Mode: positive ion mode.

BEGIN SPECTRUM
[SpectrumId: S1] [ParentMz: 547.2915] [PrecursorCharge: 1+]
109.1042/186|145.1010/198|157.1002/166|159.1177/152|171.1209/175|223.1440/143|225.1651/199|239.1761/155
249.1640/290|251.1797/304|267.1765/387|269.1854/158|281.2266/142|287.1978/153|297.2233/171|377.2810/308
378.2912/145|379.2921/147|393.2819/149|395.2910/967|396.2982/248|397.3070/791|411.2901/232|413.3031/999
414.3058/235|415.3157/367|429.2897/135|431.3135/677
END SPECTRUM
Ion formula C27H47O9S+; adduct and structure open. Likely class: Steroids and steroid derivatives. RT = 244 s.
Peak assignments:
- 431.3135 C24H47O4S+
- 413.3031 C24H45O3S+
- 287.1978 C19H27O2+
- 171.1209 C10H19S+
- 159.1177 C12H15+
- 157.1002 C12H13+
- 145.1010 C11H13+

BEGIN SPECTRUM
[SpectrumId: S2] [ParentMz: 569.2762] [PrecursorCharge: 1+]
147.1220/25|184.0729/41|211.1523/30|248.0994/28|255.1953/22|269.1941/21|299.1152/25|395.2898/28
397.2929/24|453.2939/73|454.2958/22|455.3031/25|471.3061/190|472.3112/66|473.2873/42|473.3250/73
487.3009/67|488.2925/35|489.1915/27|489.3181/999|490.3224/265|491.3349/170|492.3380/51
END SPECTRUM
Ion C27H46NaO9S+, likely [M+Na]+ of C27H46O9S; structure open. Likely class: Steroids and steroid derivatives. RT = 253 s.
Peak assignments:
- 489.3181 C27H46NaO6+ loss of SO3
- 487.3009 C27H44NaO6+ loss of H2O3S
- 473.3250 C27H46NaO5+ loss of O4S
- 471.3061 C27H44NaO5+ loss of H2O4S

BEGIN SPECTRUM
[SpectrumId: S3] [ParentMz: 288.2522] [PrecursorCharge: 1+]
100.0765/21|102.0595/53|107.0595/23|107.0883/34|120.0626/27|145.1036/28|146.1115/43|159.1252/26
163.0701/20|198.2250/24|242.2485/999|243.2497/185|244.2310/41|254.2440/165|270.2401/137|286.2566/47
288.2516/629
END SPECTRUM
Ion C16H34NO3+, likely [M+H]+ of C16H33NO3; structure open. Likely class: Carboxylic acids and derivatives. RT = 291 s.
Peak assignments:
- 288.2516 C16H34NO3+ (precursor)
- 270.2401 C16H32NO2+ loss of H2O
- 242.2485 C15H32NO+ loss of CH2O2

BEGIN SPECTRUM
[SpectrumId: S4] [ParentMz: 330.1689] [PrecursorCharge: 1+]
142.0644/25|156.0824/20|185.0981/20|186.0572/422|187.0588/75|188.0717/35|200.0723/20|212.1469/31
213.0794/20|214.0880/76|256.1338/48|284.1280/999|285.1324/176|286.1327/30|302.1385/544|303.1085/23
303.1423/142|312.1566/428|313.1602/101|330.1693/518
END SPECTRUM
Ion C19H24NO4+, likely [M+H]+ of C19H23NO4; structure open. RT = 299 s.
Possible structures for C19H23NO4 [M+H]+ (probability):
- CCOC(=O)C1=C(C)NC(C)=C(C(=O)OCC)C1c1ccccc1 0.15
- other 0.85
Peak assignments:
- 330.1693 C19H24NO4+ (precursor)
- 312.1566 C19H22NO3+ loss of H2O
- 302.1385 C17H20NO4+ loss of C2H4
- 284.1280 C17H18NO3+ loss of C2H6O
- 256.1338 C16H18NO2+ loss of C3H6O2
- 214.0880 C13H12NO2+

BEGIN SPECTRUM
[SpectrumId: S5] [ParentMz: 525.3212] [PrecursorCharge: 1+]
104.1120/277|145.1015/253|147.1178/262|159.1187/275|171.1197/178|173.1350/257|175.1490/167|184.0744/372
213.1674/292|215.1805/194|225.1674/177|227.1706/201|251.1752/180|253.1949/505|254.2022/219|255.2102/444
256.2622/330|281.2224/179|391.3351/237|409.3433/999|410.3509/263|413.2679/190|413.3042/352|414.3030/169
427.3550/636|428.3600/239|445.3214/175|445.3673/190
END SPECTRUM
Precursor ion composition C29H49O6S+; no structure assigned. RT = 311 s.
Peak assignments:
- 445.3673 C29H49O3+ loss of SO3
- 427.3550 C29H47O2+ loss of H2O4S
- 391.3351 C26H47S+
- 255.2102 C19H27+
- 253.1949 C19H25+
- 225.1674 C14H25S+
- 213.1674 C13H25S+
- 175.1490 C13H19+
- 173.1350 C10H21S+
- 171.1197 C10H19S+
- 159.1187 C9H19S+
- 147.1178 C11H15+
- 145.1015 C11H13+

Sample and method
Source given for the study: animalia
Mass spectrometer: maXis
Preparation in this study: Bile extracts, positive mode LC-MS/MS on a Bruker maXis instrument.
Material: bile
Method: positive mode LC-MS/MS, maXis
Study: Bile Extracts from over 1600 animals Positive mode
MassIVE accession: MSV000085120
